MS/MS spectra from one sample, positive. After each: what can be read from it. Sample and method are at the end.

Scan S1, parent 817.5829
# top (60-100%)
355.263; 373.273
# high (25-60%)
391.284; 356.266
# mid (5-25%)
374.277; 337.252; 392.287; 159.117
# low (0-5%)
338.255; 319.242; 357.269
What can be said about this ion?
The ion is C48H81O10+. Class: Steroids and steroid derivatives. (p = 1.00). Observed at 5.1 min.
Ranked candidates for C24H40O5 [2M+H]+: cholic acid, CC(CCC(=O)O)C1CCC2C3C(O)CC4CC(O)CCC4(C)C3CC(O)C12C, p=0.30; something else, p=0.70

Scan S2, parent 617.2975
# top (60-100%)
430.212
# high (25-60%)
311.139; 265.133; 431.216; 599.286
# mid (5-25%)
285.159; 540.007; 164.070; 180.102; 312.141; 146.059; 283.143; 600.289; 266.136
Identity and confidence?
Likely formula C34H40N4O7 ([M+H]+, ion C34H41N4O7+). (p = 0.94). Observed at 5.1 min.
Ranked candidates for C34H40N4O7 [M+H]+: C=CC1=C(C)C(Cc2[nH]c(C3c4[nH]c(Cc5[nH]c(C=O)c(C)c5CC)c(C)c4C(O)C3C(=O)O)c(CCC(=O)O)c2C)NC1=O (in silico), p=0.11; something else, p=0.89

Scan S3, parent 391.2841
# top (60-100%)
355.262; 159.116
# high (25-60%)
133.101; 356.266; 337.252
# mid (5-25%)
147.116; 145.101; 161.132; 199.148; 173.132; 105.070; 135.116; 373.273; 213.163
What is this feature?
The ion is C24H39O4+. Class: Steroids and steroid derivatives. (p = 1.00). Observed at 5.1 min.

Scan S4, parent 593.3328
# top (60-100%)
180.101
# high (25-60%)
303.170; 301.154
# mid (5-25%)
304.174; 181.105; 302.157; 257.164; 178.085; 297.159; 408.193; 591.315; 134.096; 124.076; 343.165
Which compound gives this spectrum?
Likely formula C33H44N4O6 ([M+H]+, ion C33H45N4O6+). Class: Tetrapyrroles and derivatives. (p = 0.95). Observed at 5.1 min.
Ranked candidates for C33H44N4O6 [M+H]+: Urobilinogen, CCC1=C(C)C(Cc2[nH]c(Cc3[nH]c(CC4NC(=O)C(C)=C4CC)c(C)c3CCC(=O)O)c(CCC(=O)O)c2C)NC1=O, p=0.47; CCC1=C(C)C(Cc2[nH]c(Cc3[nH]c(CC4NC(=O)C(CC)=C4C)c(C)c3CCC(=O)O)c(CCC(=O)O)c2C)NC1=O, p=0.14; something else, p=0.39

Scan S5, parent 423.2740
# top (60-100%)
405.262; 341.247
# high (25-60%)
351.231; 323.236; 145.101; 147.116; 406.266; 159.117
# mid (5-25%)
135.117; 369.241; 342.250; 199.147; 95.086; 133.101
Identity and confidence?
Level 3: related to the [M+H]+ ion of 12-Ketolithocholic acid, CC(CCC(=O)O)C1CCC2C3CCC4CC(O)CCC4(C)C3CC(=O)C12C, with +O2 (+31.9898 Da). That gives C24H38O6 ([M+H]+). The link is tentative. Observed at 5.2 min.

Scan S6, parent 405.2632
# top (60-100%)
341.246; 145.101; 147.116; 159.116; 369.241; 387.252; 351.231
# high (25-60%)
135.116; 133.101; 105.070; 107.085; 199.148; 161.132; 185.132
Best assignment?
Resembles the [M+H-2H2O]+ spectrum of 1beta,3alpha,7alpha-Trihydroxy-5beta-cholan-24-oic Acid (CC(CCC(=O)O)C1CCC2C3C(O)CC4CC(O)CC(O)C4(C)C3CCC12C, m/z 373.2737); the precursor differs by +O2. That gives C24H37O5+. Treat the relationship as a lead only. May be an in-source fragment of S5. Observed at 5.2 min.

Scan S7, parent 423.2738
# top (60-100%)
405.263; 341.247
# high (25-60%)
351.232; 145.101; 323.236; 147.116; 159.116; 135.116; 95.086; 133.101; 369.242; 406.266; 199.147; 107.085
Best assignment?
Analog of 12-Ketolithocholic acid (CC(CCC(=O)O)C1CCC2C3CCC4CC(O)CCC4(C)C3CC(=O)C12C); mass difference +31.9898, +O2. That gives C24H38O6 ([M+H]+). Treat the relationship as a lead only. Observed at 5.2 min.

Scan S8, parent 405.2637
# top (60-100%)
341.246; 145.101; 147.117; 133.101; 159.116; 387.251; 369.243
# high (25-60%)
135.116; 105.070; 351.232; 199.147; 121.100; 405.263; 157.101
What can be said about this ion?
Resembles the [M+H-2H2O]+ spectrum of 1beta,3alpha,7alpha-Trihydroxy-5beta-cholan-24-oic Acid (CC(CCC(=O)O)C1CCC2C3C(O)CC4CC(O)CC(O)C4(C)C3CCC12C, m/z 373.2737); the precursor differs by +O2. That gives C24H37O5+. The link is tentative. Possibly an in-source product of S5. Observed at 5.2 min.

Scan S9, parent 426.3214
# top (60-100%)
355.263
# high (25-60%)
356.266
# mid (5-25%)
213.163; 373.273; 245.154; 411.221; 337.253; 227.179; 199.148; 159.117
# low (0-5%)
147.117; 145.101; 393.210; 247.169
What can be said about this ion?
[M+NH4]+ of C24H40O5: cholic acid, CC(CCC(=O)O)C1CCC2C3C(O)CC4CC(O)CCC4(C)C3CC(O)C12C, or an isomer much like it. Class: Steroids and steroid derivatives. (p = 0.98). Observed at 5.3 min.
Ranked candidates for C24H40O5 [M+NH4]+: cholic acid, CC(CCC(=O)O)C1CCC2C3C(O)CC4CC(O)CCC4(C)C3CC(O)C12C, p=0.45; Muricholic acid, CC(CCC(=O)O)C1CCC2C3C(O)C(O)C4CC(O)CCC4(C)C3CCC12C, p=0.10; CC(CCC(=O)O)C1C(O)CC2C3C(O)CC4CCCCC4(C)C3CC(O)C21C, p=0.07; CC(CCC(=O)O)C1CC(O)C2C3CCC4CC(O)CCC4(C)C3C(O)CC12C, p=0.05; 1,3,12-Trihydroxycholan-24-oic acid, CC(CCC(=O)O)C1CCC2C3CCC4CC(O)CC(O)C4(C)C3CC(O)C12C, p=0.04; something else, p=0.29

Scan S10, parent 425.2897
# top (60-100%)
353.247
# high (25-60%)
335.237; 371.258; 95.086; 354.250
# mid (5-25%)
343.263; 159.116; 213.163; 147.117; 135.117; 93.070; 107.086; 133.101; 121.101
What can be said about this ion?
Likely formula C24H40O6 ([M+H]+, ion C24H41O6+). Class: Steroids and steroid derivatives. (p = 0.95). Observed at 5.4 min.
Ranked candidates for C24H40O6 [M+H]+: CC(CCC(=O)O)C1CCC2C3C(O)C(O)C4CC(O)CCC4(C)C3CC(O)C12C, p=0.25; CC(CCC(=O)O)C1CCC2C3C(O)C(O)C4CC(O)C(O)CC4(C)C3CCC12C, p=0.07; CC(CCC(=O)O)C1(O)CCC2C3C(O)CC4(O)CC(O)CCC4(C)C3CCC21C, p=0.05; CC(CC(O)C(=O)O)C1CCC2C3C(O)C(O)C4CC(O)CCC4(C)C3CCC12C (in silico), p=0.04; something else, p=0.59

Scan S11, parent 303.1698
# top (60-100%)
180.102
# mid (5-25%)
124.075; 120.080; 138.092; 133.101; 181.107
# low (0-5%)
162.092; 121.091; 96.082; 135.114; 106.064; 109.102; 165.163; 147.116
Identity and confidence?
The ion is C17H23N2O3+. (p = 0.99). Observed at 5.4 min.

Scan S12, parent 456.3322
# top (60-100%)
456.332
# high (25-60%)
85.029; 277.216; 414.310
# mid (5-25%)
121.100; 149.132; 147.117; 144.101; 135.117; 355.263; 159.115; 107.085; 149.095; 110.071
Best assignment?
Level 3: CAR 18:2;O2 | C25H45NO6 | [M+H]+. The places of the oxygens and of any double bond are not determined. Observed at 5.5 min.

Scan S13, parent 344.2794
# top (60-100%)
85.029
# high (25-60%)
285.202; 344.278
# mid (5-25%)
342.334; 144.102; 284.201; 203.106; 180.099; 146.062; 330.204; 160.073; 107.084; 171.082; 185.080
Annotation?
The ion is C19H38NO4+. Class: Fatty Acyls. (p = 1.00). Observed at 5.7 min.

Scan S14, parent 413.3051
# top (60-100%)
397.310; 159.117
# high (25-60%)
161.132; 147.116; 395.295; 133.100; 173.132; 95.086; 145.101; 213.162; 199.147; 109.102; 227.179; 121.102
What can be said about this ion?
Level 3: related to the [M+H-2H2O]+ ion of Latimerol, CC(CCCC(CO)CO)C1CCC2C3C(O)CC4CC(O)CCC4(C)C3CC(O)C12C, with -H4 (-4.0313 Da). Ion formula C27H41O3+. The scaffold is a hypothesis. Observed at 5.7 min.

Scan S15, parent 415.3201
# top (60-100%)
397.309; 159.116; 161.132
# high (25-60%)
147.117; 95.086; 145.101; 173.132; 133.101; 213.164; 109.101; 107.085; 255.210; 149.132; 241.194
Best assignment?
The ion is C27H43O3+. Class: Steroids and steroid derivatives. (p = 1.00). Observed at 5.8 min.

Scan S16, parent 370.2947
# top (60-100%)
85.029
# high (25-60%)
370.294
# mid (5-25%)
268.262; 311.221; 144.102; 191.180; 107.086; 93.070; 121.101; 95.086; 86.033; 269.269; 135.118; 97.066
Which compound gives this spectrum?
Level 3: CAR 14:1 | C21H39NO4 | [M+H]+. Observed at 5.9 min.

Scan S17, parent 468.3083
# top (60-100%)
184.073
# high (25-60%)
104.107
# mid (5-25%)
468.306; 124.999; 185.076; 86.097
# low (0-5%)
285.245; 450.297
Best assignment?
[M+H]+ of LPC 14:0, C22H46NO7P (rule-based lipid annotation). The spectrum gives chain length, not branching or attachment site. Observed at 6.0 min.

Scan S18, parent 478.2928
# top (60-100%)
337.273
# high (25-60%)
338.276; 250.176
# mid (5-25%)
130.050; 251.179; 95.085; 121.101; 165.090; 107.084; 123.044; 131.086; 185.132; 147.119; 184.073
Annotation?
The ion is C23H45NO7P+. Class: Glycerophospholipids. (p = 0.91). Observed at 6.2 min.

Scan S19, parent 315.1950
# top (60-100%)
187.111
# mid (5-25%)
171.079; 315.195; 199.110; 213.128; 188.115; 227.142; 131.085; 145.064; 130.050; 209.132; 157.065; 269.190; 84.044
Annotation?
[M+H]+, C20H26O3, CC(C)c1ccc2c(c1)C(=O)CC1C(C)(C(=O)O)CCCC21C, 1,4a-dimethyl-9-oxo-7-propan-2-yl-3,4,10,10a-tetrahydro-2H-phenanthrene-1-carboxylic acid [level 2]. Class: Lipids and lipid-like molecules > Prenol lipids. Observed at 6.3 min.

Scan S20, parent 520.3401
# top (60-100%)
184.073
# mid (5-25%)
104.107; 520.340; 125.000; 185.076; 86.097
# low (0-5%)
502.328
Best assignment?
LPC 18:2, C26H50NO7P, [M+H]+; lysophosphatidylcholine by its class-specific fragments. Observed at 6.4 min.

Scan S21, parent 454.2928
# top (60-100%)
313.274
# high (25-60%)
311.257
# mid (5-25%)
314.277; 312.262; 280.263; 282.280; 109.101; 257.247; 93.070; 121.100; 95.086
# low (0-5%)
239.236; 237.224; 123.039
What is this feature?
Fragments are those of a lysophosphatidylethanolamine. Mass fits LPE 16:0, C21H44NO7P, as [M+H]+. Observed at 6.4 min.

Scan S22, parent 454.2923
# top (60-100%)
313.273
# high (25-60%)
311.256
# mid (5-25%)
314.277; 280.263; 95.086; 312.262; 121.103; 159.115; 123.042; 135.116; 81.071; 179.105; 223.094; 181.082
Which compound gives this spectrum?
Fragments are those of a lysophosphatidylethanolamine. Mass fits LPE 16:0, C21H44NO7P, as [M+H]+. The spectrum gives chain length, not branching or attachment site. Observed at 6.4 min.

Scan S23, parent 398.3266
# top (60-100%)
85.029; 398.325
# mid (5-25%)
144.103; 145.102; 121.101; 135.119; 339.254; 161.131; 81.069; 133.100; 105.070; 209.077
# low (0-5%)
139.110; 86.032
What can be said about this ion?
acylcarnitine; CAR 16:1; C23H43NO4; [M+H]+. The chain is known only by its carbons and double bonds. Observed at 6.4 min.

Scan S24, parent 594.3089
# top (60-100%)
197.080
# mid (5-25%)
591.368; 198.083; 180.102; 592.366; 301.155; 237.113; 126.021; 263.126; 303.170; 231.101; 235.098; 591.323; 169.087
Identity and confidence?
Not annotated. Observed at 6.5 min.

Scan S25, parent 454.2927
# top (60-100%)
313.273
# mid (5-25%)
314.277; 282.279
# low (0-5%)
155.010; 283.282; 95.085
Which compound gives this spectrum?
lysophosphatidylethanolamine; LPE 16:0; C21H44NO7P; [M+H]+. Observed at 6.5 min.

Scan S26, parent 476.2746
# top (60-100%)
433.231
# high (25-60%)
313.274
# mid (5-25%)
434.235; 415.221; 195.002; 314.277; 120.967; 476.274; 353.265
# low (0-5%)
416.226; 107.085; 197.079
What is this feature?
Tentative: LPE 16:0 (C21H44NO7P, [M+Na]+). Branching and the place of the chain on the backbone are not determined. (lysophosphatidylethanolamine). Observed at 6.5 min.

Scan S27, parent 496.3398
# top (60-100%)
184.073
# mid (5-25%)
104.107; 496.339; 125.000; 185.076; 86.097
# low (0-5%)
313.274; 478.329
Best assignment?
Fragments are those of a lysophosphatidylcholine. Mass fits LPC 16:0, C24H50NO7P, as [M+H]+. Observed at 6.6 min.

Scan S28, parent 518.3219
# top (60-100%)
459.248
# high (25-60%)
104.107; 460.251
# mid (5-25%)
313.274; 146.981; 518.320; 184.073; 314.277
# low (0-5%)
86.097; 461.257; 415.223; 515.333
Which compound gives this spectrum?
[M+Na]+ of C24H50NO7P. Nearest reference: LPC 16:0; the fit is partial. The spectrum gives chain length, not branching or attachment site. Compound class: lysophosphatidylcholine. Observed at 6.6 min.

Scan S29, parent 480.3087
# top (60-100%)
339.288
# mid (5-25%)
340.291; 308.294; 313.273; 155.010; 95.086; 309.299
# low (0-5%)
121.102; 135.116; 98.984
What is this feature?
Level 3: LPE 18:1 | C23H46NO7P | [M+H]+. Observed at 6.7 min.

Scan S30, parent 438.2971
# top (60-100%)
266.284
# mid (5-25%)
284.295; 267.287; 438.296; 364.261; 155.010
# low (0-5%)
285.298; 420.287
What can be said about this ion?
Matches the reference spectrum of LPE O-16:1: C21H44NO6P, ion [M+H]+. Compound class: ether lysophosphatidylethanolamine. Observed at 6.7 min.

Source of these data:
Organism or sample type: Mus musculus
MS platform: maXis
Preparation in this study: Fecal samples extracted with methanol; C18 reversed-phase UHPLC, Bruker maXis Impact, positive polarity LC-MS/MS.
Run details: extract: methanol; method: C18 RP-UHPLC, positive mode, maXis Impact; material: feces
Dataset: SEED Mouse Fecal
MassIVE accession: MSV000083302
